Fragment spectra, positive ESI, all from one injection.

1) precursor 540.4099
540.4120 : 5.2 precursor
341.1801 : 43.1 C14H29O9+
327.2010 : 5.2 C14H31O8+
323.1696 : 5.2
313.1849 : 5.2 C13H29O8+
235.1175 : 10.1 C10H19O6+
227.2002 : 6.5 C14H27O2+
207.1226 : 7.0 C9H19O5+
191.0912 : 9.9 C8H15O5+
177.1120 : 17.2 C8H17O4+
175.0963 : 8.3 C8H15O4+
163.0965 : 4.4 C7H15O4+
147.0650 : 16.7 C6H11O4+
133.0858 : 71.7 C6H13O3+
131.0702 : 15.0 C6H11O3+
121.0859 : 5.2 C5H13O3+
107.0702 : 5.5 C4H11O3+
103.0751 : 5.0 C5H11O2+
103.0389 : 100.0 C4H7O3+
89.0596 : 91.6 C4H9O2+
87.0440 : 77.9 C4H7O2+
85.1011 : 10.0 C6H13+
71.0855 : 13.1 C5H11+
59.0494 : 9.4 C3H7O+
57.0701 : 12.1 C4H9+
Result: Likely formula C27H54O9 ([M+NH4]+, ion C27H58NO9+). Class: Carboxylic acids and derivatives. Estimated probability 0.94. Retention time: 7.6 min.
Candidates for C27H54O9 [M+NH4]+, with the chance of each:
  0.13 CCCCCCCCCCCCCOCCOCCOCCOCCOCCOCCOCC(=O)O
  0.87 none of these

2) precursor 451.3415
435.3681 : 17.7
433.3308 : 12.7 C27H45O4+ (H2O lost)
416.3240 : 12.8
415.3203 : 63.2 C27H43O3+ (2 H2O lost)
397.3098 : 26.0 C27H41O2+ (3 H2O lost)
373.3096 : 7.8 C25H41O2+ (C2H6O3 lost)
371.3016 : 8.0
369.2959 : 12.5
315.2678 : 6.2 C22H35O+
273.2572 : 6.9 C20H33+
253.1280 : 24.3
239.1488 : 22.6
235.1173 : 11.7
227.2000 : 7.8 C14H27O2+
207.1220 : 16.1 C9H19O5+
195.1228 : 5.4 C8H19O5+
189.0910 : 7.7 C12H13O2+
177.1120 : 10.5
151.0964 : 5.9 C6H15O4+
133.0858 : 62.3
131.0703 : 10.7 C6H11O3+
121.1010 : 5.5 C9H13+
121.0860 : 10.9 C5H13O3+
111.1166 : 5.9 C8H15+
109.1011 : 7.3 C8H13+
103.0389 : 32.8 C4H7O3+
97.1011 : 7.5 C7H13+
95.0854 : 12.9 C7H11+
89.0596 : 100.0
87.0440 : 17.9 C4H7O2+
85.1011 : 19.0 C6H13+
83.0854 : 7.3 C6H11+
81.0698 : 8.8 C6H9+
71.0855 : 29.0 C5H11+
69.0699 : 8.7 C5H9+
57.0702 : 27.4 C4H9+
Result: Ion formula C27H47O5+; adduct and structure open. Estimated probability 0.93. Retention time: 7.6 min.

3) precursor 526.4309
509.4043 : 10.0 C27H57O8+ (NH3 lost)
327.2008 : 28.4 C14H31O8+
177.1119 : 18.8
133.0857 : 60.3
89.0596 : 100.0
85.1011 : 11.2 C6H13+
73.0647 : 4.2 C4H9O+
71.0855 : 16.0 C5H11+
57.0701 : 15.8 C4H9+
Result: Likely formula C27H56O8 ([M+NH4]+, ion C27H60NO8+). Class: Organooxygen compounds. Estimated probability 0.96. Retention time: 7.7 min.
Candidates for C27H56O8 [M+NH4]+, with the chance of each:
  0.19 CCCCCCCCCCCCCOCCOCCOCCOCCOCCOCCOCCO
  0.10 CCCCCCCCCCCC(C)OCCOCCOCCOCCOCCOCCOCCO (in silico)
  0.71 none of these

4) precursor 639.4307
639.4327 : 15.3 precursor
612.4398 : 5.3
611.4367 : 28.2 C32H59N4O7+ (CO lost)
458.3218 : 6.6 C23H44N3O6+
327.2273 : 25.7 C17H31N2O4+
299.2325 : 23.2 C16H31N2O3+
285.2169 : 11.6 C15H29N2O3+
228.1592 : 15.5 C12H22NO3+
172.1330 : 4.0 C9H18NO2+
146.1174 : 4.7 C7H16NO2+
100.1120 : 100.0 C6H14N+
86.0963 : 22.4 C5H12N+
72.0807 : 12.4 C4H10N+
Result: Likely formula C33H58N4O8 ([M+H]+, ion C33H59N4O8+). Class: Peptidomimetics. Estimated probability 1.00. Retention time: 7.7 min.
Candidates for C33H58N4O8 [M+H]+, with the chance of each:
  0.30 Sporidesmolide-I, CC(C)CC1N=C(O)C(C(C)C)N=C(O)C(C(C)C)OC(=O)C(CC(C)C)N(C)C(=O)C(C(C)C)N=C(O)C(C(C)C)OC1=O
  0.15 CC(C)CC1NC(=O)C(C(C)C)NC(=O)CC(C)COC(=O)C(CC(C)C)N(C)C(=O)C(C(C)C)NC(=O)C(C(C)C)OC1=O
  0.55 none of these

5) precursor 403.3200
403.3211 : 52.4 precursor
385.3099 : 30.6 C26H41O2+ (H2O lost)
367.2990 : 10.5 C26H39O+ (2 H2O lost)
357.3147 : 34.4 C25H41O+ (CH2O2 lost)
339.3042 : 33.7 C25H39+ (CH2O2 + H2O lost)
248.2452 : 13.8
247.2418 : 97.9 C18H31+
245.2261 : 16.9 C18H29+
227.1791 : 8.7 C17H23+
191.1791 : 11.9 C14H23+
179.1065 : 9.2 C11H15O2+
177.1635 : 9.6 C13H21+
163.1479 : 37.5 C12H19+
149.1322 : 21.8 C11H17+
147.1166 : 10.1 C11H15+
145.1011 : 9.4 C11H13+
135.1167 : 53.8 C10H15+
133.1011 : 13.6 C10H13+
131.0854 : 9.3 C10H11+
125.0597 : 9.2 C7H9O2+
123.1167 : 11.3 C9H15+
121.1010 : 29.7 C9H13+
119.0855 : 10.2 C9H11+
111.0802 : 9.7 C7H11O+
109.1011 : 25.0 C8H13+
107.0854 : 23.5 C8H11+
105.0699 : 8.5 C8H9+
97.1011 : 14.4 C7H13+
95.0854 : 56.3 C7H11+
93.0698 : 21.6 C7H9+
83.0854 : 18.9 C6H11+
81.0698 : 100.0 C6H9+
71.0855 : 20.6 C5H11+
69.0699 : 13.0 C5H9+
67.0543 : 9.3 C5H7+
57.0701 : 18.4 C4H9+
Result: Ion formula C26H43O3+; adduct and structure open. Estimated probability 1.00. Retention time: 7.7 min.

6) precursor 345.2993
159.1013 : 4.7 C8H15O3+
143.1066 : 7.2 C8H15O2+
85.1010 : 11.8 C6H13+
85.0647 : 100.0 C5H9O+
75.0440 : 5.6 C3H7O2+
71.0855 : 17.3 C5H11+
69.0699 : 6.9 C5H9+
67.0543 : 17.7 C5H7+
57.0701 : 27.3 C4H9+
57.0337 : 14.2 C3H5O+
Result: Ion formula C20H41O4+; adduct and structure open. Estimated probability 0.95. Retention time: 7.9 min.

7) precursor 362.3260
345.2998 : 19.8 C20H41O4+ (NH3 lost)
225.2210 : 4.5
177.1120 : 6.3
159.1014 : 9.4 C8H15O3+
143.1066 : 13.9 C8H15O2+
133.0857 : 4.0
89.0596 : 12.4
85.1011 : 14.4 C6H13+
85.0647 : 100.0 C5H9O+
75.0440 : 5.0 C3H7O2+
71.0855 : 18.3 C5H11+
69.0699 : 7.2 C5H9+
67.0543 : 13.5 C5H7+
57.0701 : 25.8 C4H9+
57.0338 : 12.7 C3H5O+
Result: Likely formula C20H40O4 ([M+NH4]+, ion C20H44NO4+). Estimated probability 0.99. Retention time: 7.9 min.

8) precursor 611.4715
415.2532 : 6.5 C18H39O10+
177.1119 : 18.5 C8H17O4+
133.0858 : 64.0 C6H13O3+
130.0861 : 4.8
89.0596 : 100.0 C4H9O2+
87.0440 : 6.4 C4H7O2+
Result: Likely formula C32H66O10 ([M+H]+, ion C32H67O10+). Class: Organooxygen compounds. Estimated probability 0.94. Retention time: 7.9 min.
Candidates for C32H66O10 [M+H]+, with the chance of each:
  0.28 CCCCCCCCCCCCCCOCCOCCOCCOCCOCCOCCOCCOCCOCCO
  0.72 none of these

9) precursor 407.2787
195.1227 : 12.7 C8H19O5+
167.0337 : 14.2 C8H7O4+
150.0264 : 6.8
149.0232 : 100.0 C8H5O3+
133.0859 : 10.4
128.1149 : 5.4
127.1116 : 9.8 C8H15O+
109.1011 : 7.9 C8H13+
89.0596 : 20.7
73.0283 : 6.0 C3H5O2+
71.0855 : 21.1 C5H11+
69.0699 : 7.3 C5H9+
57.0701 : 15.1 C4H9+
Result: Likely formula C24H38O5 ([M+H]+, ion C24H39O5+). Estimated probability 0.93. Retention time: 7.9 min.

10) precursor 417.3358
417.3359 : 100.0 precursor
400.3285 : 14.1
399.3252 : 81.1 C27H43O2+ (H2O lost)
381.3147 : 46.1 C27H41O+ (2 H2O lost)
357.3147 : 27.1 C25H41O+ (C2H4O2 lost)
353.3199 : 22.8 C26H41+ (CH2O2 + H2O lost)
339.3041 : 19.7 C25H39+ (C2H6O3 lost)
333.2784 : 12.5 C22H37O2+ (C5H8O lost)
305.2472 : 21.5 C20H33O2+
247.2417 : 35.2 C18H31+
245.2262 : 12.5 C18H29+
191.1064 : 14.8 C12H15O2+
159.1166 : 15.1 C12H15+
149.1323 : 14.5 C11H17+
147.1166 : 16.2 C11H15+
145.1010 : 23.6 C11H13+
135.1166 : 24.6 C10H15+
133.1011 : 21.4 C10H13+
133.0858 : 13.5
131.0854 : 16.2 C10H11+
123.1167 : 14.0 C9H15+
121.1010 : 17.6 C9H13+
119.0854 : 12.0 C9H11+
111.1167 : 14.8 C8H15+
109.1011 : 22.9 C8H13+
107.0854 : 19.5 C8H11+
97.1011 : 20.7 C7H13+
95.0854 : 61.1 C7H11+
93.0698 : 24.0 C7H9+
89.0596 : 29.0
85.1011 : 12.4 C6H13+
83.0854 : 25.9 C6H11+
81.0698 : 44.4 C6H9+
71.0855 : 28.9 C5H11+
69.0699 : 18.2 C5H9+
57.0701 : 26.1 C4H9+
Result: Ion formula C27H45O3+; adduct and structure open. Estimated probability 1.00. Retention time: 7.9 min.

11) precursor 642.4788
642.4858 : 9.5
429.2327 : 14.0 C18H37O11+
235.1175 : 4.2 C10H19O6+
191.0913 : 6.5 C8H15O5+
177.1121 : 14.1 C8H17O4+
175.0967 : 4.3 C8H15O4+
173.1535 : 26.5 C10H21O2+
147.0652 : 7.6 C6H11O4+
133.0858 : 45.7 C6H13O3+
131.0702 : 9.0 C6H11O3+
117.0909 : 9.7 C6H13O2+
115.1116 : 19.5 C7H15O+
103.0389 : 57.1 C4H7O3+
89.0596 : 65.2 C4H9O2+
87.0440 : 39.4 C4H7O2+
85.1012 : 5.8 C6H13+
71.0855 : 7.8 C5H11+
59.0494 : 100.0 C3H7O+
57.0701 : 17.2 C4H9+
Result: Likely formula C32H64O11 ([M+NH4]+, ion C32H68NO11+). Class: Carboxylic acids and derivatives. Estimated probability 0.95. Retention time: 7.9 min.
Candidates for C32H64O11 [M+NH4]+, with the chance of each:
  0.18 CCCCCCCCCCCCCCOCCOCCOCCOCCOCCOCCOCCOCCOCC(=O)O
  0.04 CCCCCCCCCCOCCOCCOCCOCCOCCOCCOCCOCCOCC(=O)OC(C)(C)C
  0.78 none of these

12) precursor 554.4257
341.1801 : 41.4 C14H29O9+
323.1696 : 5.5
313.1856 : 4.9 C13H29O8+
235.1173 : 9.6 C10H19O6+
207.1222 : 7.5 C9H19O5+
191.0913 : 9.2 C8H15O5+
177.1119 : 16.4 C8H17O4+
175.0965 : 8.7 C8H15O4+
163.0964 : 5.6 C7H15O4+
147.0650 : 17.1 C6H11O4+
133.0858 : 62.7 C6H13O3+
131.0702 : 14.6 C6H11O3+
121.0859 : 5.1 C5H13O3+
107.0702 : 5.3 C4H11O3+
103.0752 : 6.8 C5H11O2+
103.0389 : 100.0 C4H7O3+
101.0596 : 8.0 C5H9O2+
89.0596 : 79.8 C4H9O2+
87.0440 : 70.0 C4H7O2+
85.1011 : 7.9 C6H13+
71.0855 : 10.5 C5H11+
59.0494 : 7.0 C3H7O+
57.0701 : 9.9 C4H9+
Result: Likely formula C28H56O9 ([M+NH4]+, ion C28H60NO9+). Class: Carboxylic acids and derivatives. Estimated probability 0.93. Retention time: 7.9 min.

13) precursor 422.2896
381.3151 : 27.2
321.1435 : 9.1
239.1481 : 4.2
209.1018 : 19.3
191.0913 : 12.8 C8H15O5+
183.0589 : 6.1
183.0416 : 15.6
163.0964 : 25.8 C7H15O4+
161.0455 : 10.3
155.0854 : 8.7 C12H11+
155.0104 : 9.6
151.0965 : 5.5 C6H15O4+
149.0233 : 43.1 C8H5O3+
146.9818 : 11.0
139.0326 : 7.0
133.0859 : 14.3
128.1149 : 5.4
127.1117 : 100.0 C8H15O+
113.0960 : 10.8 C7H13O+
109.1012 : 37.8 C8H13+
103.0390 : 12.5 C4H7O3+
95.0855 : 8.2 C7H11+
89.0596 : 33.3
87.0440 : 16.6 C4H7O2+
85.1011 : 11.0 C6H13+
83.0855 : 7.1 C6H11+
81.0699 : 5.7 C6H9+
77.0598 : 4.4 C3H9O2+
71.0856 : 30.2 C5H11+
69.0700 : 7.5 C5H9+
67.0543 : 4.1 C5H7+
59.0494 : 5.0 C3H7O+
57.0702 : 24.3 C4H9+
Result: Ion formula C24H40NO5+; adduct and structure open. Estimated probability 0.94. Retention time: 7.9 min.
Candidates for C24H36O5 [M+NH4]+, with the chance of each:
  0.11 CCCCC(CC)COC(=O)c1ccccc1C(=O)OCC(CC)CCC(C)=O (in silico)
  0.89 none of these

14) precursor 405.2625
195.1227 : 5.9 C8H19O5+
191.0913 : 4.8 C8H15O5+
163.0963 : 10.3 C7H15O4+
149.0233 : 58.8 C8H5O3+
133.0858 : 8.9
128.1150 : 5.3
127.1117 : 100.0 C8H15O+
113.0960 : 22.1 C7H13O+
109.1012 : 49.7 C8H13+
103.0388 : 6.2 C4H7O3+
95.0854 : 7.7 C7H11+
89.0597 : 23.6
87.0440 : 9.3 C4H7O2+
85.1012 : 14.6 C6H13+
83.0855 : 8.1 C6H11+
81.0699 : 6.2 C6H9+
71.0856 : 36.5 C5H11+
69.0700 : 8.9 C5H9+
67.0543 : 4.8 C5H7+
57.0702 : 26.0 C4H9+
Result: Likely formula C24H36O5 ([M+H]+, ion C24H37O5+). Class: Benzene and substituted derivatives. Estimated probability 0.94. Retention time: 7.9 min.

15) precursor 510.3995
510.3969 : 4.7 precursor
298.1570 : 4.4
297.1540 : 62.6 C12H25O8+
283.1751 : 6.0 C12H27O7+
279.1437 : 11.8 C12H23O7+
269.1591 : 11.0 C11H25O7+
251.1487 : 6.8 C11H23O6+
191.0913 : 15.5 C8H15O5+
177.1119 : 21.3 C8H17O4+
175.0963 : 13.1 C8H15O4+
163.0965 : 10.3 C7H15O4+
147.0651 : 15.9 C6H11O4+
133.0858 : 53.2 C6H13O3+
131.0702 : 23.1 C6H11O3+
130.0863 : 4.3
115.0753 : 4.1 C6H11O2+
103.0753 : 7.0 C5H11O2+
103.0389 : 100.0 C4H7O3+
101.0597 : 18.0 C5H9O2+
89.0596 : 84.9 C4H9O2+
87.0440 : 67.3 C4H7O2+
85.1011 : 8.1 C6H13+
81.0699 : 4.0 C6H9+
71.0855 : 12.9 C5H11+
59.0494 : 8.8 C3H7O+
57.0701 : 13.7 C4H9+
Result: Likely formula C26H52O8 ([M+NH4]+, ion C26H56NO8+). Estimated probability 0.92. Retention time: 7.9 min.
Candidates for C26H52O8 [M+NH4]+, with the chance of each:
  0.13 CCCCCCCCCCCCCCOCCOCCOCCOCCOCCOCC(=O)O
  0.87 none of these

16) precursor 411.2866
300.1647 : 6.5
299.1614 : 69.3 C17H24NaO3+
199.0728 : 100.0 C11H12NaO2+
143.0102 : 12.7 C7H4NaO2+
109.1011 : 4.1 C8H13+
101.0960 : 39.9 C6H13O+
98.9841 : 10.1
95.0854 : 4.4 C7H11+
83.0854 : 25.9 C6H11+
81.0698 : 5.4 C6H9+
59.0493 : 4.6 C3H7O+
57.0701 : 44.5 C4H9+
55.0545 : 18.2 C4H7+
Result: Ion formula C25H40NaO3+; adduct and structure open. This ion alone may not settle the call. Estimated probability 0.94. Retention time: 7.9 min.

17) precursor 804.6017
804.6113 : 4.0 precursor
285.2782 : 4.6 C18H37O2+
177.1119 : 19.2 C8H17O4+
133.0858 : 55.1 C6H13O3+
130.0861 : 6.0
117.0908 : 8.7 C6H13O2+
97.1011 : 4.8 C7H13+
89.0596 : 100.0 C4H9O2+
87.0440 : 13.5 C4H7O2+
85.1011 : 14.7 C6H13+
73.0647 : 8.5 C4H9O+
71.0855 : 21.9 C5H11+
57.0701 : 19.3 C4H9+
Result: Likely formula C40H82O14 ([M+NH4]+, ion C40H86NO14+). Class: Organooxygen compounds. Estimated probability 0.91. Retention time: 8.0 min.
Candidates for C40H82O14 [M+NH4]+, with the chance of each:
  0.49 CCCCCCCCCCCCCCOCCOCCOCCOCCOCCOCCOCCOCCOCCOCCOCCOCCOCCO
  0.51 none of these

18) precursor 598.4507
598.4584 : 10.9 precursor
399.2216 : 10.0 C17H35O10+
371.2270 : 22.9 C16H35O9+
283.1749 : 4.4 C12H27O7+
205.1070 : 6.2 C9H17O5+
177.1121 : 21.9 C8H17O4+
133.0859 : 61.1 C6H13O3+
130.0862 : 4.2
117.0908 : 7.2 C6H13O2+
103.0389 : 9.5 C4H7O3+
89.0596 : 100.0 C4H9O2+
87.0440 : 12.0 C4H7O2+
85.1012 : 13.5 C6H13+
73.0648 : 5.4 C4H9O+
73.0284 : 60.5 C3H5O2+
71.0856 : 20.1 C5H11+
59.0494 : 11.2 C3H7O+
57.0701 : 20.6 C4H9+
Result: Likely formula C30H60O10 ([M+NH4]+, ion C30H64NO10+). Class: Carboxylic acids and derivatives. Estimated probability 0.97. Retention time: 8.1 min.
Candidates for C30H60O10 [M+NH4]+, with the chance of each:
  0.18 CCCCCCCCCCCCCOCCOCCOCCOCCOCCOCCOCCOCCOC=O (in silico)
  0.04 CCCCCCCCCCCCCOCCOCCOCCOCCOCCOCCOCCOCCC(=O)O
  0.78 none of these

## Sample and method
Source given for the study: built environment
Mass spectrometer: Q Exactive
Material: linoleum surface swab
Method: C18 positive ESI Q Exactive Plus
Surface location: floor_by_exit
Setting: research building
Extract: 50% ethanol
Study: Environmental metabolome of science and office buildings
